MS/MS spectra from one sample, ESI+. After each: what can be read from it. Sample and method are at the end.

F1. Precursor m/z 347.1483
Strong [25-100%]: 211.075 [C14H11O2+]
Weak [0-25%]: 299.120, 293.112, 275.105 [C19H15O2+ (loss of H8O4)], 267.102 [C17H15O3+ (loss of C2H8O3)], 257.097 [C19H13O+ (loss of H10O5)], 253.085 [C16H13O3+ (loss of C3H10O3)], 251.105 [C17H15O2+ (loss of C2H8O4)], 251.071 [C16H11O3+ (loss of C3H12O3)], 249.089 [C17H13O2+ (loss of C2H10O4)], 248.115, 247.114 [C18H15O+], 235.070, 233.094 [C17H13O+], 229.100, 225.088, 212.079, 211.030, 209.100 [C8H17O6+], 207.077, 199.067, 197.063, 183.079 [C13H11O+], 181.067, 168.056, 165.072 [C13H9+], 163.076 [C10H11O2+], 105.033 [C7H5O+]
Which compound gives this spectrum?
Ion C19H23O6+, likely [M+H]+ of C19H22O6; structure open. Confidence 0.93. tR 2.8 min.
Structure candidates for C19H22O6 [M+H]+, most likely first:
  Oc1ccc2cc1-c1cc(ccc1O)CC(O)C(O)CC(O)C(O)C2 (0.35)
  Oc1ccc2cc1-c1cc(ccc1O)CC(O)C(O)C(O)CC(O)C2 (0.11)
  other (0.54)

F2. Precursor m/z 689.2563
Strong [25-100%]: 309.111 [C19H17O4+], 291.101 [C19H15O3+], 225.090 [C15H13O2+], 211.075 [C14H11O2+]
Weak [0-25%]: 346.137, 345.133 [C19H21O6+], 328.125, 327.122 [C19H19O5+], 311.118, 310.115, 292.104, 285.112, 281.117 [C18H17O3+], 274.094, 273.091 [C19H13O2+], 267.101 [C17H15O3+], 265.085, 264.109, 263.106 [C18H15O2+], 254.088, 253.085 [C16H13O3+], 249.090 [C17H13O2+], 245.096, 241.085, 226.094, 223.074 [C15H11O2+], 213.082, 212.078
Which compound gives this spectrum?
Composition C38H41O12+; not identified further. Confidence 0.95. tR 3.1 min.
Structure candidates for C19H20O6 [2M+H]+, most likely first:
  carpinontriol B, O=C1CCc2ccc(O)c(c2)-c2cc(ccc2O)CC(O)C(O)C1O (0.27)
  Carpinontriol A, O=C1CC(O)C(O)Cc2ccc(O)c(c2)-c2cc(ccc2O)CC1O (0.15)
  O=C1CC(O)Cc2ccc(O)c(c2)-c2cc(ccc2O)CC(O)C1O (0.04)
  other (0.54)

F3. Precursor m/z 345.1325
Strong [25-100%]: 225.091 [C15H13O2+], 211.075 [C14H11O2+]
Weak [0-25%]: 291.101 [C19H15O3+ (loss of 3 H2O)], 273.090 [C19H13O2+ (loss of H8O4)], 264.108, 263.106 [C18H15O2+ (loss of CH6O4)], 255.080 [C19H11O+ (loss of H10O5)], 253.084, 249.091 [C17H13O2+ (loss of C2H8O4)], 248.083, 246.099, 245.095 [C18H13O+], 237.089, 235.111, 235.074, 231.080, 226.094, 223.075 [C15H11O2+], 217.102, 212.079, 207.080 [C15H11O+], 197.095, 183.079 [C13H11O+], 179.085, 165.070, 163.075, 155.085, 105.035
Annotation?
Ion C19H21O6+, likely [M+H]+ of C19H20O6; structure open. Confidence 0.95. tR 3.1 min.
Structure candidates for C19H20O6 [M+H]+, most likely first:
  carpinontriol B, O=C1CCc2ccc(O)c(c2)-c2cc(ccc2O)CC(O)C(O)C1O (0.13)
  Carpinontriol A, O=C1CC(O)C(O)Cc2ccc(O)c(c2)-c2cc(ccc2O)CC1O (0.11)
  O=C1CC(O)Cc2ccc(O)c(c2)-c2cc(ccc2O)CC(O)C1O (0.04)
  other (0.72)

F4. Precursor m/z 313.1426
Strong [25-100%]: 149.059 [C9H9O2+], 105.034 [C7H5O+]
Weak [0-25%]: 277.123, 259.110 [C19H15O+ (loss of 3 H2O)], 253.122, 251.107, 249.090 [C17H13O2+ (loss of C2H8O2)], 244.088, 237.090 [C16H13O2+ (loss of C3H8O2)], 236.082, 235.076, 231.118, 231.079, 226.095, 225.089 [C15H13O2+ (loss of C4H8O2)], 223.076, 221.094, 219.079, 212.079, 211.075 [C14H11O2+], 209.095, 207.081, 199.076, 183.082, 151.037, 150.061, 133.065, 107.048
Best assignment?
Best ion formula, uncertain: C19H21O4+. Confidence 0.51. tR 3.3 min.

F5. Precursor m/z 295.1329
Strong [25-100%]: 237.090 [C16H13O2+ (loss of C3H6O)], 211.075 [C14H11O2+ (loss of C5H8O)], 199.075 [C13H11O2+ (loss of C6H8O)], 133.064 [C9H9O+], 132.057, 131.049 [C9H7O+], 107.049 [C7H7O+]
Weak [0-25%]: 293.137, 279.137, 277.121 [C19H17O2+ (loss of H2O)], 253.123 [C17H17O2+ (loss of C2H2O)], 253.088 [C16H13O3+ (loss of C3H6)], 251.106 [C17H15O2+ (loss of C2H4O)], 241.088 [C15H13O3+ (loss of C4H6)], 238.093, 235.071, 233.097 [C17H13O+ (loss of C2H6O2)], 225.090 [C15H13O2+ (loss of C4H6O)], 219.081 [C16H11O+ (loss of C3H8O2)], 213.089 [C14H13O2+ (loss of C5H6O)], 212.080, 191.084 [C15H11+], 171.082 [C12H11O+], 149.058 [C9H9O2+], 145.064 [C10H9O+], 143.086 [C11H11+], 105.070 [C8H9+], 103.055 [C8H7+]
Identity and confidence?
Ion C19H19O3+, likely [M+H]+ of C19H18O3; structure open. Confidence 0.96. tR 3.3 min.
Structure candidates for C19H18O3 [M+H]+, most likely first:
  O=C1C=CCCc2ccc(O)c(c2)-c2cc(ccc2O)CC1 (0.07)
  O=C1C=CCCc2ccc(cc2)Oc2cc(ccc2O)CC1 (in silico) (0.03)
  other (0.90)

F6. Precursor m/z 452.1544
Strong [25-100%]: 185.080 [C9H13O4+], 153.054 [C8H9O3+]
Weak [0-25%]: 452.158 [C21H26NO10+ (precursor)], 269.084, 268.081 [C12H14NO6+], 186.084, 170.057, 167.068, 155.068, 154.062, 139.038, 127.040, 126.060, 125.059 [C7H9O2+], 124.039 [C6H6NO2+], 110.037, 109.030, 106.029, 103.040
Best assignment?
Ion C21H26NO10+, likely [M+H]+ of C21H25NO10; structure open. Confidence 0.90. tR 3.4 min.
Structure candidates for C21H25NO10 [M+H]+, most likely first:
  COc1cc(OC2OC(COC(=O)c3cccnc3)C(O)C(O)C2O)cc(OC)c1OC (in silico) (0.22)
  other (0.78)

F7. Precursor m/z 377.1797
Strong [25-100%]: 127.039 [C6H7O3+], 103.039 [C4H7O3+], 99.045 [C5H7O2+], 85.029 [C4H5O2+]
Weak [0-25%]: 363.035, 307.101, 295.096, 291.108, 267.102, 253.070, 211.073, 192.049, 187.061 [C8H11O5+], 149.060, 145.050 [C6H9O4+], 137.063, 128.045, 123.042, 110.031, 109.029 [C6H5O2+], 105.033, 104.036, 100.045, 97.030, 81.035 [C5H5O+], 69.035 [C4H5O+]
Which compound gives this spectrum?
Composition C17H29O9+; not identified further. Confidence 0.93. tR 3.5 min.
Structure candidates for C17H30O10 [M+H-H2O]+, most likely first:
  CCCC(C)OC1OC(COC(=O)CC(C)(O)CC(=O)O)C(O)C(O)C1O (0.11)
  other (0.89)

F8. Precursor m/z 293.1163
Strong [25-100%]: 275.106 [C19H15O2+ (loss of H2O)], 257.095 [C19H13O+ (loss of 2 H2O)]
Weak [0-25%]: 293.117 [C19H17O3+ (precursor)], 276.110, 265.120 [C18H17O2+ (loss of CO)], 265.084, 260.084, 258.100, 251.106 [C17H15O2+ (loss of C2H2O)], 250.098, 249.091 [C17H13O2+ (loss of C2H4O)], 248.115, 247.111 [C18H15O+ (loss of CH2O2)], 247.076, 245.093, 242.074, 239.087 [C19H11+ (loss of 3 H2O)], 237.091, 236.081, 233.096 [C17H13O+ (loss of C2H4O2)], 232.088, 231.085, 230.109, 229.101 [C18H13+ (loss of CH2O2 + H2O)], 228.092, 219.115 [C17H15+ (loss of C2H2O3)], 218.072, 211.077
Annotation?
Composition C19H17O3+; not identified further. Confidence 1.00. tR 3.6 min.

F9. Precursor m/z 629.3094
Strong [25-100%]: 297.148 [C19H21O3+], 279.138 [C19H19O2+]
Weak [0-25%]: 298.151, 281.145, 280.141, 262.130, 261.127 [C19H17O+], 255.102, 253.122, 252.111, 251.142 [C18H19O+], 251.106 [C17H15O2+], 250.098, 239.106, 238.095, 237.091 [C16H13O2+], 225.090, 224.080, 223.111 [C16H15O+], 223.075 [C15H11O2+], 221.096, 212.079, 211.075 [C14H11O2+], 199.075, 149.060, 133.065
Best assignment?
Composition C38H45O8+; not identified further. Confidence 0.99. tR 3.6 min.

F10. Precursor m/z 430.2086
Strong [25-100%]: 235.133 [C14H19O3+], 175.111 [C12H15O+], 149.060 [C9H9O2+]
Weak [0-25%]: 427.272, 236.137, 229.069 [C10H13O6+], 215.027, 193.122 [C12H17O2+], 176.111, 157.102 [C12H13+], 150.066, 142.075, 133.101 [C10H13+], 131.086 [C10H11+], 121.068, 117.070 [C9H9+], 113.060 [C6H9O2+], 105.072 [C8H9+], 105.035 [C7H5O+], 89.060 [C4H9O2+]
Identity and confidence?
Ion C20H32NO9+, likely [M+NH4]+ of C20H28O9; structure open. Confidence 0.90. tR 4.8 min.

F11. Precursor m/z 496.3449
Strong [25-100%]: 496.345 [C24H51NO7P+ (precursor)], 184.075
Weak [0-25%]: 478.339, 313.279, 261.113, 258.111, 233.085, 185.076, 184.033, 163.079, 149.134, 149.061, 125.002 [C2H6O4P+], 104.109 [C5H14NO+], 86.098
Which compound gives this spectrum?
Composition C24H51NO7P+; not identified further. Likely class: Glycerophospholipids. Confidence 0.99. tR 6.5 min.

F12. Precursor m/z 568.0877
Strong [25-100%]: 175.134, 157.125, 117.093 [C6H13O2+], 115.077 [C6H11O2+], 99.082 [C6H11O+], 87.046 [C4H7O2+]
Weak [0-25%]: 411.368, 367.278, 349.261, 337.105, 327.347, 310.315, 291.219, 283.286, 282.280, 251.188, 233.178, 173.115, 159.140, 158.130, 137.108, 118.096, 116.080, 108.088, 101.099, 97.066 [C6H9O+], 79.066 [C2H8FN2+], 59.054
What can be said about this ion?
Level 4: C25H20BrF2N7O2 | [M+H]+. tR 10.2 min.

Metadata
Organism or sample type: Homo sapiens
MS platform: maXis
Preparation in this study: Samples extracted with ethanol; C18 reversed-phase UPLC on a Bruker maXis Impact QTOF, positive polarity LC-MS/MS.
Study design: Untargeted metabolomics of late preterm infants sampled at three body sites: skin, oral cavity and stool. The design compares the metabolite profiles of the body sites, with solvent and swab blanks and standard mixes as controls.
Sample: material: skin swab; clinical group: healthy late preterm infant; method: C18 RP-UPLC maXis Impact positive mode
Keywords: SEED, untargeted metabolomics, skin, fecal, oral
